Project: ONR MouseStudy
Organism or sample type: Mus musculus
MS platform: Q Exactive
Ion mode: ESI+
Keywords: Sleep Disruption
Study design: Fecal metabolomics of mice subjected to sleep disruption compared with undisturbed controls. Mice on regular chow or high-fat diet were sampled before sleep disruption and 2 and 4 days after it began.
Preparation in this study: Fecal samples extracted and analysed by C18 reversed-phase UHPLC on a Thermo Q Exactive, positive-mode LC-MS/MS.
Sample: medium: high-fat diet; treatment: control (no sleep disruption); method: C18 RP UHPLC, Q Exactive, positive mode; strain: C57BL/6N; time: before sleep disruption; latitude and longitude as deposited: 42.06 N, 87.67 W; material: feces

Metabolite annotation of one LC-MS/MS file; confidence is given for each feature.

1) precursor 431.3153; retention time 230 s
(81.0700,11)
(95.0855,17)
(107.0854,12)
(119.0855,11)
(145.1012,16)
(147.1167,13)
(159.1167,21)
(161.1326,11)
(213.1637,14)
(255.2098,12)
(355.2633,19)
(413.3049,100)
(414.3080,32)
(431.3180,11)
The ion is C27H43O4+. (p = 1.00).
Fragment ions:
  81.0700 = C6H9+
  95.0855 = C7H11+
  107.0854 = C8H11+
  119.0855 = C9H11+
  145.1012 = C11H13+
  147.1167 = C11H15+
  159.1167 = C12H15+
  161.1326 = C12H17+
  213.1637 = C16H21+
  255.2098 = C19H27+
  355.2633 = C24H35O2+ (C3H8O2 lost)
  413.3049 = C27H41O3+ (H2O lost)
  431.3180 = precursor

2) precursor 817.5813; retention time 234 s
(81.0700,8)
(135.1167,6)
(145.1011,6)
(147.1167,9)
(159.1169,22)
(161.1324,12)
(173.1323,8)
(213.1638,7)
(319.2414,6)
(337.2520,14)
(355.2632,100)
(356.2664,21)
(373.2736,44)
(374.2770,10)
The ion is C48H81O10+. Likely class: Steroids and steroid derivatives. (p = 1.00).
Possible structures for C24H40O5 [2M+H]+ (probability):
  Muricholic acid, CC(CCC(=O)O)C1CCC2C3C(O)C(O)C4CC(O)CCC4(C)C3CCC12C: 0.30
  none of these: 0.70
Fragment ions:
  81.0700 = C6H9+
  135.1167 = C10H15+
  145.1011 = C11H13+
  147.1167 = C11H15+
  159.1169 = C12H15+
  161.1324 = C12H17+
  173.1323 = C13H17+
  213.1638 = C16H21+
  319.2414 = C24H31+
  337.2520 = C24H33O+
  355.2632 = C24H35O2+
  373.2736 = C24H37O3+

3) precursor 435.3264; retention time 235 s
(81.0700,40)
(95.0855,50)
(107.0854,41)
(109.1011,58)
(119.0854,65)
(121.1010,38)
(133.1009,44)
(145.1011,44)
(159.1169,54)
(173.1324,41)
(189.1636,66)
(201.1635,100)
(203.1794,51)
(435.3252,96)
The ion is C30H43O2+. (p = 1.00).
Fragment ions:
  81.0700 = C6H9+
  95.0855 = C7H11+
  107.0854 = C8H11+
  109.1011 = C8H13+
  119.0854 = C9H11+
  121.1010 = C9H13+
  133.1009 = C10H13+
  145.1011 = C11H13+
  159.1169 = C12H15+
  173.1324 = C13H17+
  189.1636 = C14H21+
  201.1635 = C15H21+
  203.1794 = C15H23+
  435.3252 = precursor

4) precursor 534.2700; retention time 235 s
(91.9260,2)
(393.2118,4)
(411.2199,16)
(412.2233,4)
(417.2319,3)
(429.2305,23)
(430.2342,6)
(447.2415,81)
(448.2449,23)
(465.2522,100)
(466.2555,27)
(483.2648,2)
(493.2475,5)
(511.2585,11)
No confident match or formula.

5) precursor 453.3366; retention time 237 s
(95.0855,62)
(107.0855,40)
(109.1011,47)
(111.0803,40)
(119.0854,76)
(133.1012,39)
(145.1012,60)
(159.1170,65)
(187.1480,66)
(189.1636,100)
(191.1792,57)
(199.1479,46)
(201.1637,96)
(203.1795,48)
The ion is C30H45O3+. (p = 1.00).
Fragment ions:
  95.0855 = C7H11+
  107.0855 = C8H11+
  109.1011 = C8H13+
  111.0803 = C7H11O+
  119.0854 = C9H11+
  133.1012 = C10H13+
  145.1012 = C11H13+
  159.1170 = C12H15+
  187.1480 = C14H19+
  189.1636 = C14H21+
  191.1792 = C14H23+
  199.1479 = C15H19+
  201.1637 = C15H21+
  203.1795 = C15H23+

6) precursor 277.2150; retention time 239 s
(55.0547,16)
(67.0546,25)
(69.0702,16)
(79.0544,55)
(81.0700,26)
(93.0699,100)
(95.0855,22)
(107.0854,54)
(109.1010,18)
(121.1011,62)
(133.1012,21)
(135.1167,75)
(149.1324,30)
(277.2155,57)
The ion is C18H29O2+. (p = 1.00).
Fragment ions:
  55.0547 = C4H7+
  67.0546 = C5H7+
  69.0702 = C5H9+
  79.0544 = C6H7+
  81.0700 = C6H9+
  93.0699 = C7H9+
  95.0855 = C7H11+
  107.0854 = C8H11+
  109.1010 = C8H13+
  121.1011 = C9H13+
  133.1012 = C10H13+
  135.1167 = C10H15+
  149.1324 = C11H17+
  277.2155 = precursor

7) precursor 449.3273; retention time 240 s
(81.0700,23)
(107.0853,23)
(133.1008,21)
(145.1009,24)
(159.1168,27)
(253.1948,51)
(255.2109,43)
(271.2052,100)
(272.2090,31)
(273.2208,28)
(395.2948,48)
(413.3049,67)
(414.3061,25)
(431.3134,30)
The ion is C27H45O5+. (p = 1.00).
Possible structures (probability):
  CC(CCC(O)C(C)C1C(O)CC2C3C(O)CC4CC(O)CCC4(C)C3CCC21C)C(=O)O as [M+H-H2O]+: 0.17
  CC(CCC(O)C(C)C1CCC2C3C(O)CC4CC(O)CCC4(C)C3CC(O)C12C)C(=O)O as [M+H-H2O]+: 0.09
  CC1CCC(C(C)C2CCC3C4C(O)CC5CC(O)CCC5(C)C4CC(O)C23C)OC1=O as [M+H]+: 0.03
  CC(CCC(O)C(C)C(=O)O)C1C(O)CC2C3C(O)CC4CC(O)CCC4(C)C3CCC21C as [M+H-H2O]+: 0.03
  none of these: 0.68
Fragment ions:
  81.0700 = C6H9+
  107.0853 = C8H11+
  133.1008 = C10H13+
  145.1009 = C11H13+
  159.1168 = C12H15+
  255.2109 = C19H27+
  271.2052 = C19H27O+
  273.2208 = C19H29O+
  395.2948 = C27H39O2+ (3 H2O lost)
  413.3049 = C27H41O3+ (2 H2O lost)
  431.3134 = C27H43O4+ (H2O lost)

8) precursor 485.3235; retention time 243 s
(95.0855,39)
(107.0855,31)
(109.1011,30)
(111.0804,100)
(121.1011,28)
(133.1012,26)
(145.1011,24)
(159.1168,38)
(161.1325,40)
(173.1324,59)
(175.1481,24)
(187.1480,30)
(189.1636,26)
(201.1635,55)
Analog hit: Asiatic Acid | CC1CCC2(C(=O)O)CCC3(C)C(=CCC4C5(C)CC(O)C(O)C(C)(CO)C5CCC43C)C2C1C | [M+H-H2O]+ | delta +13.9793 | +O -H2. (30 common, 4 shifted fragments) That gives C30H45O5+. Treat the relationship as a lead only.
Fragment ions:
  95.0855 = C7H11+
  107.0855 = C8H11+
  109.1011 = C8H13+
  121.1011 = C9H13+
  133.1012 = C10H13+
  145.1011 = C11H13+
  159.1168 = C12H15+
  161.1325 = C12H17+
  173.1324 = C13H17+
  175.1481 = C13H19+
  187.1480 = C14H19+
  189.1636 = C14H21+
  201.1635 = C15H21+

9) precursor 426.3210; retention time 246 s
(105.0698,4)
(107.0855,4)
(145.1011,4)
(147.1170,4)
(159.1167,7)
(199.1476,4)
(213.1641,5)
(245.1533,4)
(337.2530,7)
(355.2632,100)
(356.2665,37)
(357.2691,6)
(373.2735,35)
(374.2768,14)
C24H40O5, seen as [M+NH4]+. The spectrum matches cholic acid, CC(CCC(=O)O)C1CCC2C3C(O)CC4CC(O)CCC4(C)C3CC(O)C12C (MSI level 2).
Fragment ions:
  105.0698 = C8H9+
  107.0855 = C8H11+
  145.1011 = C11H13+
  147.1170 = C11H15+
  159.1167 = C12H15+
  199.1476 = C15H19+
  213.1641 = C16H21+
  337.2530 = C24H33O+ (H11NO4 lost)
  355.2632 = C24H35O2+ (H9NO3 lost)
  373.2735 = C24H37O3+ (2 H2O + NH3 lost)

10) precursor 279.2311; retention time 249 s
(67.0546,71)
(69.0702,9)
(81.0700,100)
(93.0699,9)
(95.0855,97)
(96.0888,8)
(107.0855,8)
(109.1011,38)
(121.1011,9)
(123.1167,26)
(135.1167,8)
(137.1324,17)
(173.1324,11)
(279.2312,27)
The ion is C18H31O2+. (p = 1.00).
Fragment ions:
  67.0546 = C5H7+
  69.0702 = C5H9+
  81.0700 = C6H9+
  93.0699 = C7H9+
  95.0855 = C7H11+
  107.0855 = C8H11+
  109.1011 = C8H13+
  121.1011 = C9H13+
  123.1167 = C9H15+
  135.1167 = C10H15+
  137.1324 = C10H17+
  279.2312 = precursor

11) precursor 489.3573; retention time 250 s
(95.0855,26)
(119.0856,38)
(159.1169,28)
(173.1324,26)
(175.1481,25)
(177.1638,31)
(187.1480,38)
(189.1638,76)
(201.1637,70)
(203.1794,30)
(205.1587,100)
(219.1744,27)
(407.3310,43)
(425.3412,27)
C30H48O5, [M+H]+: euscaphic acid or an isomer (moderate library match). C1CC2C(C)(C)C(O)C(O)CC2(C)C2CC=C3C4C(C(=O)O)(CCC(C)C4(C)O)CCC3(C)C12C The spectrum does not separate it from arjunic acid (CC1(C)CCC2(C(=O)O)CCC3(C)C(=CCC4C5(C)CC(O)C(O)C(C)(C)C5CCC43C)C2C1O).
Fragment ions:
  119.0856 = C9H11+
  159.1169 = C12H15+
  173.1324 = C13H17+
  175.1481 = C13H19+
  177.1638 = C13H21+
  187.1480 = C14H19+
  189.1638 = C14H21+
  201.1637 = C15H21+
  205.1587 = C14H21O+
  219.1744 = C15H23O+
  407.3310 = C29H43O+ (CH6O4 lost)
  425.3412 = C29H45O2+ (CH2O2 + H2O lost)

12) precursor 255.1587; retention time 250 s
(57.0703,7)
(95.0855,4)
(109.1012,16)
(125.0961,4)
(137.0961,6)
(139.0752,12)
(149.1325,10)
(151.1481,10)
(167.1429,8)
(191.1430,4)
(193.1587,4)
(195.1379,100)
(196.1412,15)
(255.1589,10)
C14H23O4+; most likely C14H22O4 as [M+H]+. No structure assigned. (p = 0.91).
Fragment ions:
  57.0703 = C4H9+
  109.1012 = C8H13+
  137.0961 = C9H13O+
  139.0752 = C8H11O2+
  149.1325 = C11H17+
  151.1481 = C11H19+
  167.1429 = C11H19O+ (C3H4O3 lost)
  195.1379 = C12H19O2+ (C2H4O2 lost)
  255.1589 = precursor

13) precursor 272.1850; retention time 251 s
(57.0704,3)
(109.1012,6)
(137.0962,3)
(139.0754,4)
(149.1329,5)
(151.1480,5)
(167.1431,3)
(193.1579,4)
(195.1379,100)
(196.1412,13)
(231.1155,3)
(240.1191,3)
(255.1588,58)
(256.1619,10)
The ion is C14H26NO4+. (p = 1.00).
Fragment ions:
  109.1012 = C8H13+
  149.1329 = C11H17+
  151.1480 = C11H19+
  195.1379 = C12H19O2+ (C2H7NO2 lost)
  255.1588 = C14H23O4+ (NH3 lost)

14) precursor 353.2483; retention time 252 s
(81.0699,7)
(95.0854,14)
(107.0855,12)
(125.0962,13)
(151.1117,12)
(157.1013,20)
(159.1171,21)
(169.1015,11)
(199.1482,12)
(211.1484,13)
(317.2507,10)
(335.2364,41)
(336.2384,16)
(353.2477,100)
The ion is C24H33O2+. Likely class: Steroids and steroid derivatives. (p = 0.99).
Fragment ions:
  81.0699 = C6H9+
  95.0854 = C7H11+
  107.0855 = C8H11+
  125.0962 = C8H13O+
  151.1117 = C10H15O+
  157.1013 = C12H13+
  159.1171 = C12H15+
  169.1015 = C13H13+
  199.1482 = C15H19+
  211.1484 = C16H19+
  335.2364 = C24H31O+ (H2O lost)
  353.2477 = precursor

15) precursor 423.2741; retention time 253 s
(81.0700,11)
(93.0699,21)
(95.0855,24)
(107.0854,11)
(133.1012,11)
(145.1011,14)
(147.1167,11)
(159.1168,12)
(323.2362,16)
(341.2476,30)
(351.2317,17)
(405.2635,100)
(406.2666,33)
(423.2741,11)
C24H39O6+; most likely C24H38O6 as [M+H]+. No structure assigned. (p = 0.95).
Fragment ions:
  81.0700 = C6H9+
  93.0699 = C7H9+
  95.0855 = C7H11+
  107.0854 = C8H11+
  133.1012 = C10H13+
  145.1011 = C11H13+
  147.1167 = C11H15+
  159.1168 = C12H15+
  323.2362 = C23H31O+
  341.2476 = C23H33O2+ (CH6O4 lost)
  351.2317 = C24H31O2+ (H8O4 lost)
  405.2635 = C24H37O5+ (H2O lost)
  423.2741 = precursor

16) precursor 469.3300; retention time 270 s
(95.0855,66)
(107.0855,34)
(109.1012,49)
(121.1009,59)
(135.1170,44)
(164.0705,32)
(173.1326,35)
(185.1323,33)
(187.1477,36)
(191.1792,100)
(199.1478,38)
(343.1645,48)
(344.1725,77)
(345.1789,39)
The ion is C30H45O4+. (p = 0.99).
Fragment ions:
  95.0855 = C7H11+
  107.0855 = C8H11+
  109.1012 = C8H13+
  121.1009 = C9H13+
  135.1170 = C10H15+
  173.1326 = C13H17+
  185.1323 = C14H17+
  187.1477 = C14H19+
  191.1792 = C14H23+
  199.1478 = C15H19+

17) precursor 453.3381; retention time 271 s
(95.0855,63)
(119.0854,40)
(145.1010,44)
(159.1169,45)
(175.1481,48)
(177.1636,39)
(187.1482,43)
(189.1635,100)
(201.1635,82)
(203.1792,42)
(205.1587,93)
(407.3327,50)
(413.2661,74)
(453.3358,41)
The ion is C30H45O3+. (p = 1.00).
Fragment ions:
  95.0855 = C7H11+
  119.0854 = C9H11+
  145.1010 = C11H13+
  159.1169 = C12H15+
  175.1481 = C13H19+
  177.1636 = C13H21+
  187.1482 = C14H19+
  189.1635 = C14H21+
  201.1635 = C15H21+
  203.1792 = C15H23+
  205.1587 = C14H21O+
  407.3327 = C29H43O+ (CH2O2 lost)
  453.3358 = precursor

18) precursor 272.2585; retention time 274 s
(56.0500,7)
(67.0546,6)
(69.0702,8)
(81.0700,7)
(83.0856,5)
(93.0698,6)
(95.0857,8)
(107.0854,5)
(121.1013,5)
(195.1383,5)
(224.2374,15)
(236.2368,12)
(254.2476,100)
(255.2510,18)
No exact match. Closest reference: SPB 17:1;O2 ([M+H]+ 286.2741), shifted by -14.0157 (-CH2). (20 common, 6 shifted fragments) Formula C16H33NO2, [M+H]+. Reads as one CH2 fewer (demethylated form or lower homolog). The scaffold is a hypothesis.
Fragment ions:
  56.0500 = C3H6N+
  67.0546 = C5H7+
  69.0702 = C5H9+
  81.0700 = C6H9+
  83.0856 = C6H11+
  93.0698 = C7H9+
  95.0857 = C7H11+
  107.0854 = C8H11+
  121.1013 = C9H13+
  224.2374 = C15H30N+ (CH4O2 lost)
  236.2368 = C16H30N+ (2 H2O lost)
  254.2476 = C16H32NO+ (H2O lost)

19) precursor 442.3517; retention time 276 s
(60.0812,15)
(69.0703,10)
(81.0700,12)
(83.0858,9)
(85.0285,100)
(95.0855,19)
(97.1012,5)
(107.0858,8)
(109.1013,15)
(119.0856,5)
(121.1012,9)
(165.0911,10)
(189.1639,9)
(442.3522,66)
Level 3: CAR 18:1;O | C25H47NO5 | [M+H]+.
Fragment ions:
  60.0812 = C3H10N+
  69.0703 = C5H9+
  81.0700 = C6H9+
  83.0858 = C6H11+
  85.0285 = C4H5O2+
  95.0855 = C7H11+
  97.1012 = C7H13+
  107.0858 = C8H11+
  109.1013 = C8H13+
  119.0856 = C9H11+
  121.1012 = C9H13+
  165.0911 = C10H13O2+
  189.1639 = C14H21+
  442.3522 = precursor

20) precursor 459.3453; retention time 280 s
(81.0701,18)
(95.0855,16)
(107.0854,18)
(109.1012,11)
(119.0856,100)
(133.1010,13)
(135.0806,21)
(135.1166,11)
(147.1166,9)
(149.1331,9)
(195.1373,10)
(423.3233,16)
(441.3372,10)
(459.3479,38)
The ion is C29H47O4+. (p = 0.96).
Possible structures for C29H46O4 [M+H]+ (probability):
  CC1C2(O)CCC3C4CCC5(C)C6CC(C)(C(=O)O)CCC6(C)CCC5(C)C4CCC31CO2: 0.06
  COC(=O)CCC(C)C1CCC2C3C(C(C)=O)CC4CC(C(C)=O)CCC4(C)C3CCC12C: 0.05
  COC(=O)CCC(C)C1CCC2C3CC=C4CC(OCC5COC5)CCC4(C)C3CCC12C: 0.04
  CC1(C)CCC23C=CC4(OO2)C(C)(CCC2C5(C)CC(O)C(O)C(C)(C)C5CCC24C)C3C1: 0.03
  none of these: 0.82
Fragment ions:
  81.0701 = C6H9+
  95.0855 = C7H11+
  107.0854 = C8H11+
  109.1012 = C8H13+
  119.0856 = C9H11+
  133.1010 = C10H13+
  135.0806 = C9H11O+
  135.1166 = C10H15+
  147.1166 = C11H15+
  149.1331 = C11H17+
  195.1373 = C12H19O2+
  423.3233 = C29H43O2+ (2 H2O lost)
  441.3372 = C29H45O3+ (H2O lost)
  459.3479 = precursor

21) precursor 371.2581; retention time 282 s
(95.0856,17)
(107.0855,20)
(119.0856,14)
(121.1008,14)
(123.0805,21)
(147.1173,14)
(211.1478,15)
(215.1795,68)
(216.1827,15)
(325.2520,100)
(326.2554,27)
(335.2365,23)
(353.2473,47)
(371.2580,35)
The ion is C24H35O3+. (p = 1.00).
Fragment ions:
  95.0856 = C7H11+
  107.0855 = C8H11+
  119.0856 = C9H11+
  121.1008 = C9H13+
  123.0805 = C8H11O+
  147.1173 = C11H15+
  211.1478 = C16H19+
  215.1795 = C16H23+
  325.2520 = C23H33O+ (CH2O2 lost)
  335.2365 = C24H31O+ (2 H2O lost)
  353.2473 = C24H33O2+ (H2O lost)
  371.2580 = precursor

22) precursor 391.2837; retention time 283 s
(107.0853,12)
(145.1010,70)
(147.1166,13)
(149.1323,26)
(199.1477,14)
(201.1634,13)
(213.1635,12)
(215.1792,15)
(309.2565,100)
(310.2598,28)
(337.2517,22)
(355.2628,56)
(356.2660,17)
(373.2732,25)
[M+H]+ of 12-Ketolithocholic acid (C24H38O4); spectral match. OC1CCC2(C)C(CCC3C2CC(=O)C2(C)C(C(C)CCC(=O)O)CCC32)C1.
Fragment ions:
  107.0853 = C8H11+
  145.1010 = C11H13+
  147.1166 = C11H15+
  149.1323 = C11H17+
  199.1477 = C15H19+
  201.1634 = C15H21+
  213.1635 = C16H21+
  215.1792 = C16H23+
  309.2565 = C23H33+ (CH6O4 lost)
  337.2517 = C24H33O+ (3 H2O lost)
  355.2628 = C24H35O2+ (2 H2O lost)
  373.2732 = C24H37O3+ (H2O lost)

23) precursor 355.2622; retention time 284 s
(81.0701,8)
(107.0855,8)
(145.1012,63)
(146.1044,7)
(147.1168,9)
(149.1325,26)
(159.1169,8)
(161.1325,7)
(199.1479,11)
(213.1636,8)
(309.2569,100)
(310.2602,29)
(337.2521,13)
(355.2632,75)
The ion is C24H35O2+. May be an in-source fragment. (p = 1.00).
Fragment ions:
  81.0701 = C6H9+
  107.0855 = C8H11+
  145.1012 = C11H13+
  147.1168 = C11H15+
  149.1325 = C11H17+
  159.1169 = C12H15+
  161.1325 = C12H17+
  199.1479 = C15H19+
  213.1636 = C16H21+
  309.2569 = C23H33+ (CH2O2 lost)
  337.2521 = C24H33O+ (H2O lost)
  355.2632 = precursor

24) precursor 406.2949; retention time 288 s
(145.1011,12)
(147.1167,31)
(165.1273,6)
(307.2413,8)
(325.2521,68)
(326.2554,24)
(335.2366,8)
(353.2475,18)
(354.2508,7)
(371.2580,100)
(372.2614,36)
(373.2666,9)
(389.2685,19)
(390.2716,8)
C24H40NO4+; most likely C24H36O4 as [M+NH4]+. No structure assigned. (p = 0.98).
Possible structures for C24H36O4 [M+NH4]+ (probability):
  3,12-Diketocholanic acid, CC(CCC(=O)O)C1CCC2C3CCC4CC(=O)CCC4(C)C3CC(=O)C12C: 0.45
  3,7-Diketocholanic acid, CC(CCC(=O)O)C1CCC2C3C(=O)CC4CC(=O)CCC4(C)C3CCC12C: 0.07
  none of these: 0.48
Fragment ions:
  145.1011 = C11H13+
  147.1167 = C11H15+
  165.1273 = C11H17O+
  307.2413 = C23H31+ (CH9NO4 lost)
  325.2521 = C23H33O+ (CH7NO3 lost)
  335.2366 = C24H31O+ (H9NO3 lost)
  353.2475 = C24H33O2+ (2 H2O + NH3 lost)
  371.2580 = C24H35O3+ (H2O + NH3 lost)
  389.2685 = C24H37O4+ (NH3 lost)

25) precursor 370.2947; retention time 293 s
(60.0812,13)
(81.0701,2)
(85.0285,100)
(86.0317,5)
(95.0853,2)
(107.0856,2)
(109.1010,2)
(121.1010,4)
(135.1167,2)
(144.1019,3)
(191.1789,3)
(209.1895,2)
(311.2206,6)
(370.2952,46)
[M+H]+ of CAR 14:1, C21H39NO4 (rule-based lipid annotation).
Fragment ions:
  60.0812 = C3H10N+
  85.0285 = C4H5O2+
  311.2206 = C18H31O4+ (C3H9N lost)
  370.2952 = precursor

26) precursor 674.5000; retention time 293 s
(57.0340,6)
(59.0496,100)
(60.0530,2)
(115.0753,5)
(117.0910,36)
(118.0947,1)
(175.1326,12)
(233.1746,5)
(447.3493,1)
PPG (11), CC(O)COC(C)COC(C)COC(C)COC(C)COC(C)COC(C)COC(C)COC(C)COC(C)COC(C)CO; C33H68O12, [M+NH4]+. No standard was run. (p = 0.94).
Possible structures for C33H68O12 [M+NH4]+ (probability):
  PPG (11), CC(O)COC(C)COC(C)COC(C)COC(C)COC(C)COC(C)COC(C)COC(C)COC(C)COC(C)CO: 0.94
  none of these: 0.06
Fragment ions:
  57.0340 = C3H5O+
  59.0496 = C3H7O+
  115.0753 = C6H11O2+
  117.0910 = C6H13O2+
  175.1326 = C9H19O3+
  233.1746 = C12H25O4+

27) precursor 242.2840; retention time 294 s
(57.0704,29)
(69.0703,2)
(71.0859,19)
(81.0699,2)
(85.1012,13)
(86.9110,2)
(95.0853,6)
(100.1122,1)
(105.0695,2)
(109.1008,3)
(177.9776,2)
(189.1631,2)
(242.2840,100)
The ion is C16H36N+. Likely class: Organonitrogen compounds. (p = 1.00).
Fragment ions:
  57.0704 = C4H9+
  69.0703 = C5H9+
  71.0859 = C5H11+
  85.1012 = C6H13+
  100.1122 = C6H14N+
  242.2840 = precursor

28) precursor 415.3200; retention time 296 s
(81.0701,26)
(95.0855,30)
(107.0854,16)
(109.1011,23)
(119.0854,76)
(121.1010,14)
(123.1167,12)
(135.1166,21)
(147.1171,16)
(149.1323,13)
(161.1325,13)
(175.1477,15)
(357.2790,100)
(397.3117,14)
The ion is C27H43O3+. (p = 1.00).
Fragment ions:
  81.0701 = C6H9+
  95.0855 = C7H11+
  107.0854 = C8H11+
  109.1011 = C8H13+
  119.0854 = C9H11+
  121.1010 = C9H13+
  123.1167 = C9H15+
  135.1166 = C10H15+
  147.1171 = C11H15+
  149.1323 = C11H17+
  161.1325 = C12H17+
  175.1477 = C13H19+
  357.2790 = C24H37O2+ (C3H6O lost)
  397.3117 = C27H41O2+ (H2O lost)

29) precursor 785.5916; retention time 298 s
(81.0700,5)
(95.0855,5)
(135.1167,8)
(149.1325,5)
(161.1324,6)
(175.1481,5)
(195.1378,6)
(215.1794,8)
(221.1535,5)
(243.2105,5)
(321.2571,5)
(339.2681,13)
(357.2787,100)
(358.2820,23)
The ion is C48H81O8+. (p = 1.00).
Possible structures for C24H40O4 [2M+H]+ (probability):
  Deoxycholic acid, CC(CCC(=O)O)C1CCC2C3CCC4CC(O)CCC4(C)C3CC(O)C12C: 0.30
  ChenoDeoxyCholic acid, CC(CCC(=O)O)C1CCC2C3C(O)CC4CC(O)CCC4(C)C3CCC12C: 0.13
  Hyodeoxycholic acid, CC(CCC(=O)O)C1CCC2C3CC(O)C4CC(O)CCC4(C)C3CCC12C: 0.05
  CC(CCC(=O)O)C1CCC2C3CCC4CC(O)CCC4(C)C3C(O)CC12C: 0.04
  1beta,3alpha-Dihydroxy-5beta-cholan-24-oic Acid, CC(CCC(=O)O)C1CCC2C3CCC4CC(O)CC(O)C4(C)C3CCC12C: 0.03
  none of these: 0.45
Fragment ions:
  81.0700 = C6H9+
  95.0855 = C7H11+
  135.1167 = C10H15+
  149.1325 = C11H17+
  161.1324 = C12H17+
  175.1481 = C13H19+
  195.1378 = C12H19O2+
  215.1794 = C16H23+
  221.1535 = C14H21O2+
  243.2105 = C18H27+
  321.2571 = C24H33+
  339.2681 = C24H35O+
  357.2787 = C24H37O2+

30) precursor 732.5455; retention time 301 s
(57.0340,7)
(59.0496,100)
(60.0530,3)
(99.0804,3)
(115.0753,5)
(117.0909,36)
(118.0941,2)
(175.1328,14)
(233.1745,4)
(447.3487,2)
PPG (12), CC(O)COC(C)COC(C)COC(C)COC(C)COC(C)COC(C)COC(C)COC(C)COC(C)COC(C)COC(C)CO; C36H74O13, [M+NH4]+. No standard was run. Likely class: Organooxygen compounds. (p = 0.95).
Possible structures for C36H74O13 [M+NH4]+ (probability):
  PPG (12), CC(O)COC(C)COC(C)COC(C)COC(C)COC(C)COC(C)COC(C)COC(C)COC(C)COC(C)COC(C)CO: 0.95
  none of these: 0.05
Fragment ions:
  57.0340 = C3H5O+
  59.0496 = C3H7O+
  115.0753 = C6H11O2+
  117.0909 = C6H13O2+
  175.1328 = C9H19O3+
  233.1745 = C12H25O4+

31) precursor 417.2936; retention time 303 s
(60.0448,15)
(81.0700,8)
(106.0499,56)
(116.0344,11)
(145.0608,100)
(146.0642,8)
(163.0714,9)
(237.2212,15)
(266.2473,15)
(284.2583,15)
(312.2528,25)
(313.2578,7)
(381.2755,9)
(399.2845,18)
C21H41N2O6+; most likely C21H40N2O6 as [M+H]+. No structure assigned. (p = 1.00).
Possible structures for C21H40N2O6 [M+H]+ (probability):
  CCCCCCCCCCCCCC(O)CC(=O)NCC(=O)NC(CO)C(=O)O (in silico): 0.15
  CC(C)CCCCCCCCCCC(O)CC(=O)NCC(=O)NC(CO)C(=O)O (in silico): 0.06
  none of these: 0.79
Fragment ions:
  60.0448 = C2H6NO+
  81.0700 = C6H9+
  106.0499 = C3H8NO3+
  116.0344 = C4H6NO3+
  145.0608 = C5H9N2O3+
  163.0714 = C5H11N2O4+
  237.2212 = C16H29O+
  266.2473 = C17H32NO+
  284.2583 = C17H34NO2+
  312.2528 = C18H34NO3+
  381.2755 = C21H37N2O4+ (2 H2O lost)
  399.2845 = C21H39N2O5+ (H2O lost)

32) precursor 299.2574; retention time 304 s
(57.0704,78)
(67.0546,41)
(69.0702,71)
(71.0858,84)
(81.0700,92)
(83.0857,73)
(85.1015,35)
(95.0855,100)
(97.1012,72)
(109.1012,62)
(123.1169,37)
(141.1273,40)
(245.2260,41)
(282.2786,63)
The ion is C18H35O3+. Likely class: Fatty Acyls. (p = 1.00).
Fragment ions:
  57.0704 = C4H9+
  67.0546 = C5H7+
  69.0702 = C5H9+
  71.0858 = C5H11+
  81.0700 = C6H9+
  83.0857 = C6H11+
  85.1015 = C6H13+
  95.0855 = C7H11+
  97.1012 = C7H13+
  109.1012 = C8H13+
  123.1169 = C9H15+
  141.1273 = C9H17O+
  245.2260 = C18H29+ (3 H2O lost)

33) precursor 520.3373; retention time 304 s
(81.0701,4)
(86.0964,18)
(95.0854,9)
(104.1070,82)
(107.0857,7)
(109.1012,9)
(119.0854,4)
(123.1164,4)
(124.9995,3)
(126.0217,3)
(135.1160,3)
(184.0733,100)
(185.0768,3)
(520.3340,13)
[M+H]+ of LPC 18:2, C26H50NO7P (rule-based lipid annotation).
Fragment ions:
  86.0964 = C5H12N+
  95.0854 = C7H11+
  104.1070 = C5H14NO+
  107.0857 = C8H11+
  109.1012 = C8H13+
  184.0733 = C5H15NO4P+
  520.3340 = precursor
